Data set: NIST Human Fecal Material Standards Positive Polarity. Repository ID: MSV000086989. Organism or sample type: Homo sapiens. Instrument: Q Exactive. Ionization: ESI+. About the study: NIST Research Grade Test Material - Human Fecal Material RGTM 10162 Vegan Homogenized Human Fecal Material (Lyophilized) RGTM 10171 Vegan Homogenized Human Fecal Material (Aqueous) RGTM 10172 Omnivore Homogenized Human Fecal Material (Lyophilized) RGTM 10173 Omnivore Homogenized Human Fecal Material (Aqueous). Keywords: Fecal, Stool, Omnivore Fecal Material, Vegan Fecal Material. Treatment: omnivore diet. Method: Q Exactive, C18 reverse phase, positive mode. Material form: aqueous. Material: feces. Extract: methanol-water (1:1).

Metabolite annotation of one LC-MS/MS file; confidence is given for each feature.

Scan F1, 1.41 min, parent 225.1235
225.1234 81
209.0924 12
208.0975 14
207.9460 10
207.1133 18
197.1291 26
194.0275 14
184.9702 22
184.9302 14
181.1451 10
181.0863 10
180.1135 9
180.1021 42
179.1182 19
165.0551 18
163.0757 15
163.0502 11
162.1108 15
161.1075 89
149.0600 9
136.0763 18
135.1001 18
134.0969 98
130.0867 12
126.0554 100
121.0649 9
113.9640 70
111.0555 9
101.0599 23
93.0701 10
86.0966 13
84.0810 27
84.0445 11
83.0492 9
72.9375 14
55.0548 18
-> Ion formula C11H17N2O3+; adduct and structure open. Confidence 0.98.
Fragment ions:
- m/z 55.0548 C4H7+
- m/z 83.0492 C5H7O+
- m/z 84.0445 C4H6NO+
- m/z 84.0810 C5H10N+
- m/z 86.0966 C5H12N+
- m/z 93.0701 C7H9+
- m/z 101.0599 C5H9O2+
- m/z 111.0555 C5H7N2O+
- m/z 121.0649 C8H9O+
- m/z 126.0554 C6H8NO2+ (loss of C5H9NO)
- m/z 130.0867 C6H12NO2+ (loss of C5H5NO)
- m/z 134.0969 C9H12N+ (loss of C2H5NO3)
- m/z 136.0763 C8H10NO+ (loss of C3H7NO2)
- m/z 149.0600 C9H9O2+ (loss of C2H8N2O)
- m/z 161.1075 C10H13N2+ (loss of CH2O2 + H2O)
- m/z 163.0502 C8H7N2O2+ (loss of C3H10O)
- m/z 163.0757 C10H11O2+ (loss of CH6N2O)
- m/z 165.0551 C9H9O3+ (loss of C2H8N2)
- m/z 179.1182 C10H15N2O+ (loss of CH2O2)
- m/z 180.1021 C10H14NO2+ (loss of CH3NO)
- m/z 181.0863 C10H13O3+ (loss of CH4N2)
- m/z 197.1291 C10H17N2O2+ (loss of CO)
- m/z 207.1133 C11H15N2O2+ (loss of H2O)
- m/z 208.0975 C11H14NO3+ (loss of NH3)
- m/z 209.0924 C10H13N2O3+ (loss of CH4)
- m/z 225.1234 precursor

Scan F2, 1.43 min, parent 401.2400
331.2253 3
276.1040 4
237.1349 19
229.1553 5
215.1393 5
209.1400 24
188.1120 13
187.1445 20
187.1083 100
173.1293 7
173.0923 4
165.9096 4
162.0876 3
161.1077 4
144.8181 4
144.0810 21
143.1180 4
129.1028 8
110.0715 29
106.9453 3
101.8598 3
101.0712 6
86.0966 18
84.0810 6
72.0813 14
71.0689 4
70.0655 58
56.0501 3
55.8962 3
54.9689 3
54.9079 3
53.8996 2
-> Likely formula C18H32N4O6 ([M+H]+, ion C18H33N4O6+). Confidence 0.94.
Fragment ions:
- m/z 70.0655 C4H8N+
- m/z 72.0813 C4H10N+
- m/z 84.0810 C5H10N+
- m/z 86.0966 C5H12N+
- m/z 101.0712 C4H9N2O+
- m/z 110.0715 C5H8N3+
- m/z 129.1028 C6H13N2O+
- m/z 143.1180 C7H15N2O+
- m/z 144.0810 C10H10N+
- m/z 161.1077 C10H13N2+
- m/z 173.1293 C8H17N2O2+
- m/z 187.1083 C8H15N2O3+
- m/z 187.1445 C9H19N2O2+
- m/z 209.1400 C10H17N4O+
- m/z 215.1393 C10H19N2O3+
- m/z 229.1553 C11H21N2O3+
- m/z 237.1349 C11H17N4O2+
Ranked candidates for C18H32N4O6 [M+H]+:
- CCC(C)C(NC(=O)C(N)C(C)O)C(=O)N1CCCC1C(=O)NC(C)C(=O)O (in silico) 0.08
- CC(C)CC(NC(=O)C(N)C(C)O)C(=O)N1CCCC1C(=O)NC(C)C(=O)O (in silico) 0.06
- something else 0.86

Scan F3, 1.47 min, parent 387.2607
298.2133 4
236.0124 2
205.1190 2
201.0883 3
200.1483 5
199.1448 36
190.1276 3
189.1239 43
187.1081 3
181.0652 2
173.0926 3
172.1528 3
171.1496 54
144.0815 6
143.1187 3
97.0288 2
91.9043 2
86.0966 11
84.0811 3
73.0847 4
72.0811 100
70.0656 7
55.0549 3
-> Likely formula C18H34N4O5 ([M+H]+, ion C18H35N4O5+). Confidence 0.99.
Fragment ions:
- m/z 70.0656 C4H8N+
- m/z 72.0811 C4H10N+
- m/z 86.0966 C5H12N+
- m/z 144.0815 C10H10N+
- m/z 171.1496 C9H19N2O+
- m/z 189.1239 C8H17N2O3+
- m/z 199.1448 C10H19N2O2+
- m/z 298.2133 C15H28N3O3+ (loss of C3H7NO2)
Ranked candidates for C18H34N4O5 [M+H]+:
- CC(NC(=O)C(NC(=O)C(NC(=O)C(N)C(C)C)C(C)C)C(C)C)C(=O)O (in silico) 0.14
- something else 0.86

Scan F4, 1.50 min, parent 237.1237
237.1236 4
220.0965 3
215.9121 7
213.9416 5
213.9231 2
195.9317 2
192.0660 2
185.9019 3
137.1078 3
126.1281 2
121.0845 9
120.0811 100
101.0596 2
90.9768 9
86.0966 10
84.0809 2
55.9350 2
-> Likely formula C12H16N2O3 ([M+H]+, ion C12H17N2O3+). Class: Carboxylic acids and derivatives. Confidence 0.96.
Fragment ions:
- m/z 86.0966 C5H12N+
- m/z 120.0811 C8H10N+
- m/z 237.1236 precursor

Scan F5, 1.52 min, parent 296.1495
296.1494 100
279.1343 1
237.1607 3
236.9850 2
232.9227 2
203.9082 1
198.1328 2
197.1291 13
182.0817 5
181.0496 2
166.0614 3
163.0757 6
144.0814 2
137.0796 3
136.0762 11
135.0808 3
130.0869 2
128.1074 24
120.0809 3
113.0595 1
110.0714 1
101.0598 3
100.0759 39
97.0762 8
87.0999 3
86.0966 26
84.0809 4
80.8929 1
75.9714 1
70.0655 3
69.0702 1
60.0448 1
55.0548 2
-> Likely formula C15H21NO5 ([M+H]+, ion C15H22NO5+). Confidence 0.93.
Fragment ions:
- m/z 55.0548 C4H7+
- m/z 70.0655 C4H8N+
- m/z 84.0809 C5H10N+
- m/z 86.0966 C5H12N+
- m/z 100.0759 C5H10NO+
- m/z 101.0598 C5H9O2+
- m/z 120.0809 C8H10N+
- m/z 128.1074 C7H14NO+
- m/z 130.0869 C6H12NO2+
- m/z 135.0808 C9H11O+
- m/z 136.0762 C8H10NO+
- m/z 144.0814 C10H10N+
- m/z 163.0757 C10H11O2+
- m/z 181.0496 C9H9O4+
- m/z 182.0817 C9H12NO3+
- m/z 296.1494 precursor

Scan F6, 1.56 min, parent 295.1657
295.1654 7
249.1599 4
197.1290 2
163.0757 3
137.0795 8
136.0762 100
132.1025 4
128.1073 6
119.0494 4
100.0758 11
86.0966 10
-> [M+H]+ of H-Tyr-Leu-OH (C15H22N2O4); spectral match. C(CC(C)C)(NC(=O)C(N)Cc1ccc(O)cc1)C(=O)O The isomer H-Tyr-Ile-OH (CCC(C)C(NC(=O)C(N)Cc1ccc(O)cc1)C(=O)O) fits about as well.
Fragment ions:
- m/z 86.0966 C5H12N+
- m/z 119.0494 C8H7O+
- m/z 132.1025 C6H14NO2+
- m/z 136.0762 C8H10NO+
- m/z 249.1599 C14H21N2O2+ (loss of CH2O2)
- m/z 295.1654 precursor

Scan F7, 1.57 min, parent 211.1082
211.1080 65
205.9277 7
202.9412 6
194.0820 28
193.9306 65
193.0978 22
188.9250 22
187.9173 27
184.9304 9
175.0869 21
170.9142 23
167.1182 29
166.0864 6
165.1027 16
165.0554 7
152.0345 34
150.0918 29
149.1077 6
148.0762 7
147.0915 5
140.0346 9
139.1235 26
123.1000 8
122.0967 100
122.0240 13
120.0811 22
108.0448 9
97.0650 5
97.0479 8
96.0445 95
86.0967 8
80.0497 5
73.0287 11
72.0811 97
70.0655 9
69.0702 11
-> Likely formula C10H14N2O3 ([M+H]+, ion C10H15N2O3+). Confidence 0.85.
Fragment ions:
- m/z 69.0702 C5H9+
- m/z 70.0655 C4H8N+
- m/z 72.0811 C4H10N+
- m/z 73.0287 C3H5O2+
- m/z 80.0497 C5H6N+
- m/z 86.0967 C5H12N+
- m/z 96.0445 C5H6NO+
- m/z 97.0650 C6H9O+
- m/z 108.0448 C6H6NO+
- m/z 120.0811 C8H10N+ (loss of C2H5NO3)
- m/z 122.0240 C6H4NO2+ (loss of C4H11NO)
- m/z 122.0967 C8H12N+ (loss of C2H3NO3)
- m/z 139.1235 C8H15N2+ (loss of C2O3)
- m/z 140.0346 C6H6NO3+ (loss of C4H9N)
- m/z 147.0915 C9H11N2+ (loss of CH2O2 + H2O)
- m/z 148.0762 C9H10NO+ (loss of CH5NO2)
- m/z 149.1077 C9H13N2+ (loss of CH2O3)
- m/z 150.0918 C9H12NO+ (loss of CH3NO2)
- m/z 152.0345 C7H6NO3+ (loss of C3H9N)
- m/z 165.0554 C9H9O3+ (loss of CH6N2)
- m/z 165.1027 C9H13N2O+ (loss of CH2O2)
- m/z 166.0864 C9H12NO2+ (loss of CH3NO)
- m/z 167.1182 C9H15N2O+ (loss of CO2)
- m/z 175.0869 C10H11N2O+ (loss of 2 H2O)
- m/z 193.0978 C10H13N2O2+ (loss of H2O)
- m/z 194.0820 C10H12NO3+ (loss of NH3)
- m/z 211.1080 precursor
Ranked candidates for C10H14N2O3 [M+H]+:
- NCCCCn1c(C=O)ccc1C(=O)O (in silico) 0.10
- something else 0.90

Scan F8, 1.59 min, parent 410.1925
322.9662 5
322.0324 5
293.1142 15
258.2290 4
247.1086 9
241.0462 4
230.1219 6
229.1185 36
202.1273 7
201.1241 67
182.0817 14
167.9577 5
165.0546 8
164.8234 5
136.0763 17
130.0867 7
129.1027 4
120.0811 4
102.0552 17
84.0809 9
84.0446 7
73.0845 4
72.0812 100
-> Likely formula C19H27N3O7 ([M+H]+, ion C19H28N3O7+). Confidence 0.99.
Fragment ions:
- m/z 72.0812 C4H10N+
- m/z 84.0446 C4H6NO+
- m/z 84.0809 C5H10N+
- m/z 102.0552 C4H8NO2+
- m/z 120.0811 C8H10N+
- m/z 129.1027 C6H13N2O+
- m/z 130.0867 C6H12NO2+
- m/z 136.0763 C8H10NO+
- m/z 165.0546 C9H9O3+
- m/z 182.0817 C9H12NO3+
- m/z 201.1241 C9H17N2O3+
- m/z 229.1185 C10H17N2O4+
- m/z 241.0462 C9H9N2O6+
- m/z 247.1086 C13H15N2O3+
- m/z 293.1142 C14H17N2O5+
Ranked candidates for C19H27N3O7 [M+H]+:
- Val-Glu-Tyr, CC(C)C(N)C(=O)NC(CCC(=O)O)C(=O)NC(Cc1ccc(O)cc1)C(=O)O 0.44
- Glu-Val-Tyr, CC(C)C(NC(=O)C(N)CCC(=O)O)C(=O)NC(Cc1ccc(O)cc1)C(=O)O 0.05
- something else 0.51

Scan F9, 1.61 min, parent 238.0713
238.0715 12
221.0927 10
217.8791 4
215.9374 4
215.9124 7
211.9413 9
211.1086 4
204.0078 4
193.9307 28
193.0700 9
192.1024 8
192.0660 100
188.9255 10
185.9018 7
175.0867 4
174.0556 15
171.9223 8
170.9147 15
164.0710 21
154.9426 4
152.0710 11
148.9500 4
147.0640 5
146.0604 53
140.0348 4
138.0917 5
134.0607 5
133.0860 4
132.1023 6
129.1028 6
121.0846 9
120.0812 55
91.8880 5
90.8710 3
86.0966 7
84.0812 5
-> Likely formula C11H11NO5 ([M+H]+, ion C11H12NO5+). Confidence 0.97.
Fragment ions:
- m/z 120.0812 C8H10N+
- m/z 134.0607 C8H8NO+
- m/z 138.0917 C8H12NO+ (loss of C3O4)
- m/z 140.0348 C6H6NO3+ (loss of C5H6O2)
- m/z 146.0604 C9H8NO+ (loss of C2H4O4)
- m/z 152.0710 C8H10NO2+ (loss of C3H2O3)
- m/z 164.0710 C9H10NO2+ (loss of C2H2O3)
- m/z 174.0556 C10H8NO2+ (loss of CH2O2 + H2O)
- m/z 192.0660 C10H10NO3+ (loss of CH2O2)
- m/z 238.0715 precursor
Ranked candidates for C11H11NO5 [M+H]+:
- N-(carboxycarbonyl)-phenylalanine, O=C(O)C(=O)NC(Cc1ccccc1)C(=O)O 0.46
- something else 0.54

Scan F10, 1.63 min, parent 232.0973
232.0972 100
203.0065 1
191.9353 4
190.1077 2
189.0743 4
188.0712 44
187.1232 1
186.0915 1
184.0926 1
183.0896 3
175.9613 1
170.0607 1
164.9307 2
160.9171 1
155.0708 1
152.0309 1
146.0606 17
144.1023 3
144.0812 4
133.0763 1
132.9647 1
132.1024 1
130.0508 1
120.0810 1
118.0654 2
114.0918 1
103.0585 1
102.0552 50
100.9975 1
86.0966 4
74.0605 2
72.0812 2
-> Ion formula C13H14NO3+; adduct and structure open. Confidence 0.93.
Fragment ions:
- m/z 74.0605 C3H8NO+
- m/z 102.0552 C4H8NO2+
- m/z 144.0812 C10H10N+ (loss of C3H4O3)
- m/z 146.0606 C9H8NO+ (loss of C4H6O2)
- m/z 188.0712 C11H10NO2+ (loss of C2H4O)
- m/z 232.0972 precursor

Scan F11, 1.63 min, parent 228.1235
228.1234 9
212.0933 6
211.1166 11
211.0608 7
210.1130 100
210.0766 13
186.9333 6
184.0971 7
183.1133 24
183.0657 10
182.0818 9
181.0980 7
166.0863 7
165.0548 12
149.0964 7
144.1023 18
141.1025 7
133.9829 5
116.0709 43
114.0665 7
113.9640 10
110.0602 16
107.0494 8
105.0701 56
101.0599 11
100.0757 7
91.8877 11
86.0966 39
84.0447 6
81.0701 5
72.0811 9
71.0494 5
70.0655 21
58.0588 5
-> Ion formula C11H18NO4+; adduct and structure open. Confidence 1.00.
Fragment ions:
- m/z 70.0655 C4H8N+
- m/z 71.0494 C4H7O+
- m/z 72.0811 C4H10N+
- m/z 81.0701 C6H9+
- m/z 84.0447 C4H6NO+
- m/z 86.0966 C5H12N+
- m/z 100.0757 C5H10NO+
- m/z 101.0599 C5H9O2+
- m/z 105.0701 C8H9+
- m/z 107.0494 C7H7O+
- m/z 110.0602 C6H8NO+
- m/z 116.0709 C5H10NO2+
- m/z 144.1023 C7H14NO2+ (loss of C4H4O2)
- m/z 149.0964 C10H13O+ (loss of CH5NO3)
- m/z 165.0548 C9H9O3+ (loss of C2H9NO)
- m/z 166.0863 C9H12NO2+ (loss of C2H6O2)
- m/z 182.0818 C9H12NO3+ (loss of C2H6O)
- m/z 183.0657 C9H11O4+ (loss of C2H7N)
- m/z 184.0971 C9H14NO3+ (loss of C2H4O)
- m/z 210.1130 C11H16NO3+ (loss of H2O)
- m/z 228.1234 precursor

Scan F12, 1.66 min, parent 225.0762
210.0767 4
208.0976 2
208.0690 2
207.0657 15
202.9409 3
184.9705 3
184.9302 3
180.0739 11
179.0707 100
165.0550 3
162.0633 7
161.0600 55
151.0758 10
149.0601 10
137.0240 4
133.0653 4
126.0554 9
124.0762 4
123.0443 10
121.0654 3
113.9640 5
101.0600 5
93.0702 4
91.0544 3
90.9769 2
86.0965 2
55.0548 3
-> Likely formula C11H12O5 ([M+H]+, ion C11H13O5+). Confidence 0.97.
Fragment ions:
- m/z 101.0600 C5H9O2+
- m/z 123.0443 C7H7O2+
- m/z 149.0601 C9H9O2+ (loss of C2H4O3)
- m/z 151.0758 C9H11O2+ (loss of C2H2O3)
- m/z 161.0600 C10H9O2+ (loss of CH2O2 + H2O)
- m/z 179.0707 C10H11O3+ (loss of CH2O2)
- m/z 207.0657 C11H11O4+ (loss of H2O)

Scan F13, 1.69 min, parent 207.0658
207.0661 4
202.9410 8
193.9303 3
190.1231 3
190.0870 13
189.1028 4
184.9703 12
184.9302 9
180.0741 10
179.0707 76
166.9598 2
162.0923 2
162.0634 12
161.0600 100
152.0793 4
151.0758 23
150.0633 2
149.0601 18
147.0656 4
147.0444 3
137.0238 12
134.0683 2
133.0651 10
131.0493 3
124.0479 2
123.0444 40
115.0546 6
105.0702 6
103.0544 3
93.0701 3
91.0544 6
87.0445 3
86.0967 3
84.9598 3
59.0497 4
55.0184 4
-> Ion formula C11H11O4+; adduct and structure open. Confidence 1.00.
Fragment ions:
- m/z 55.0184 C3H3O+
- m/z 91.0544 C7H7+
- m/z 105.0702 C8H9+
- m/z 115.0546 C9H7+ (loss of C2H4O4)
- m/z 123.0444 C7H7O2+ (loss of C4H4O2)
- m/z 133.0651 C9H9O+ (loss of C2H2O3)
- m/z 137.0238 C7H5O3+ (loss of C4H6O)
- m/z 149.0601 C9H9O2+ (loss of C2H2O2)
- m/z 151.0758 C9H11O2+ (loss of C2O2)
- m/z 161.0600 C10H9O2+ (loss of CH2O2)
- m/z 179.0707 C10H11O3+ (loss of CO)
- m/z 207.0661 precursor

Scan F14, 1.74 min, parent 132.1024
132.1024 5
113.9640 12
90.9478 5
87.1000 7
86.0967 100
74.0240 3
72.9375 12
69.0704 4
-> Ion formula C6H14NO2+; adduct and structure open. May be an in-source fragment. Confidence 1.00.
Fragment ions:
- m/z 69.0704 C5H9+ (loss of CH5NO2)
- m/z 86.0967 C5H12N+ (loss of CH2O2)
- m/z 132.1024 precursor

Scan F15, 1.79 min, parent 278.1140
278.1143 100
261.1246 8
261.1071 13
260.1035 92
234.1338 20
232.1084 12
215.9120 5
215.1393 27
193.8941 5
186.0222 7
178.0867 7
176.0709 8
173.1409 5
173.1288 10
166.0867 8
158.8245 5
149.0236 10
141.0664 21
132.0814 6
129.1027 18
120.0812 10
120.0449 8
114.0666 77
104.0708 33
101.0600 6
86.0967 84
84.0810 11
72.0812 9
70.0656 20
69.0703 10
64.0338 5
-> Ion formula C13H16N3O4+; adduct and structure open. Confidence 0.92.
Fragment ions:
- m/z 69.0703 C5H9+
- m/z 70.0656 C4H8N+
- m/z 72.0812 C4H10N+
- m/z 84.0810 C5H10N+
- m/z 86.0967 C5H12N+
- m/z 101.0600 C5H9O2+
- m/z 104.0708 C4H10NO2+
- m/z 114.0666 C4H8N3O+
- m/z 120.0449 C7H6NO+
- m/z 120.0812 C8H10N+
- m/z 132.0814 C9H10N+
- m/z 141.0664 C6H9N2O2+
- m/z 149.0236 C8H5O3+
- m/z 166.0867 C9H12NO2+
- m/z 176.0709 C10H10NO2+
- m/z 178.0867 C10H12NO2+
- m/z 232.1084 C12H14N3O2+ (loss of CH2O2)
- m/z 260.1035 C13H14N3O3+ (loss of H2O)
- m/z 278.1143 precursor

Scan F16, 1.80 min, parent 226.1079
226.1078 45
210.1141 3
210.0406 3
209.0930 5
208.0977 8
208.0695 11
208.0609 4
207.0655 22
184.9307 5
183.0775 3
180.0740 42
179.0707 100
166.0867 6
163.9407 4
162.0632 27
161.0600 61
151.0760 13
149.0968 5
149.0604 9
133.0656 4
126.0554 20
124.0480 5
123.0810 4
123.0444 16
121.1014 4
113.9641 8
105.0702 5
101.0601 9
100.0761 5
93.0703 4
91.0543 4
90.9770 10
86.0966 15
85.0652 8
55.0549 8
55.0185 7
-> Ion formula C11H16NO4+; adduct and structure open. Confidence 0.99.
Fragment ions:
- m/z 55.0185 C3H3O+
- m/z 55.0549 C4H7+
- m/z 85.0652 C5H9O+
- m/z 86.0966 C5H12N+
- m/z 100.0761 C5H10NO+
- m/z 101.0601 C5H9O2+
- m/z 105.0702 C8H9+
- m/z 123.0444 C7H7O2+
- m/z 126.0554 C6H8NO2+
- m/z 133.0656 C9H9O+ (loss of C2H7NO3)
- m/z 149.0604 C9H9O2+ (loss of C2H7NO2)
- m/z 149.0968 C10H13O+ (loss of CH3NO3)
- m/z 151.0760 C9H11O2+ (loss of C2H5NO2)
- m/z 161.0600 C10H9O2+ (loss of CH7NO2)
- m/z 166.0867 C9H12NO2+ (loss of C2H4O2)
- m/z 179.0707 C10H11O3+ (loss of CH5NO)
- m/z 208.0977 C11H14NO3+ (loss of H2O)
- m/z 226.1078 precursor

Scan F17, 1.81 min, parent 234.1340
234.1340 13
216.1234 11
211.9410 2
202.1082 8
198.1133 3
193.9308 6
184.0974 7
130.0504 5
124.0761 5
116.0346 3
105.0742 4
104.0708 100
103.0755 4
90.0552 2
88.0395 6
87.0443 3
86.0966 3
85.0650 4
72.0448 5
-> Ion formula C10H20NO5+; adduct and structure open. Confidence 1.00.
Fragment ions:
- m/z 72.0448 C3H6NO+
- m/z 85.0650 C5H9O+
- m/z 88.0395 C3H6NO2+
- m/z 104.0708 C4H10NO2+
- m/z 124.0761 C7H10NO+
- m/z 130.0504 C5H8NO3+
- m/z 184.0974 C9H14NO3+ (loss of CH6O2)
- m/z 202.1082 C9H16NO4+ (loss of CH4O)
- m/z 216.1234 C10H18NO4+ (loss of H2O)
- m/z 234.1340 precursor

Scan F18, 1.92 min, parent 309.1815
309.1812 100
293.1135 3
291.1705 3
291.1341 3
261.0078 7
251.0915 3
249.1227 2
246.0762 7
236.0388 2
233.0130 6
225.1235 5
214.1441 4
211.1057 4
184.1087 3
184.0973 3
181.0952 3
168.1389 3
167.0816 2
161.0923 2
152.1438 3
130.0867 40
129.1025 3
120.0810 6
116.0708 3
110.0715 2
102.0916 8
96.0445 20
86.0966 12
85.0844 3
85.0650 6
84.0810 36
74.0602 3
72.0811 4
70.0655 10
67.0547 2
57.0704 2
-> Best ion formula, uncertain: C16H25N2O4+. Confidence 0.64.
Fragment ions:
- m/z 57.0704 C4H9+
- m/z 67.0547 C5H7+
- m/z 70.0655 C4H8N+
- m/z 72.0811 C4H10N+
- m/z 74.0602 C3H8NO+
- m/z 84.0810 C5H10N+
- m/z 85.0650 C5H9O+
- m/z 86.0966 C5H12N+
- m/z 96.0445 C5H6NO+
- m/z 102.0916 C5H12NO+
- m/z 116.0708 C5H10NO2+
- m/z 120.0810 C8H10N+
- m/z 129.1025 C6H13N2O+
- m/z 130.0867 C6H12NO2+
- m/z 152.1438 C10H18N+
- m/z 161.0923 C6H13N2O3+
- m/z 167.0816 C8H11N2O2+
- m/z 168.1389 C10H18NO+
- m/z 184.0973 C9H14NO3+
- m/z 214.1441 C11H20NO3+ (loss of C5H5NO)
- m/z 225.1235 C11H17N2O3+ (loss of C5H8O)
- m/z 291.1705 C16H23N2O3+ (loss of H2O)
- m/z 309.1812 precursor
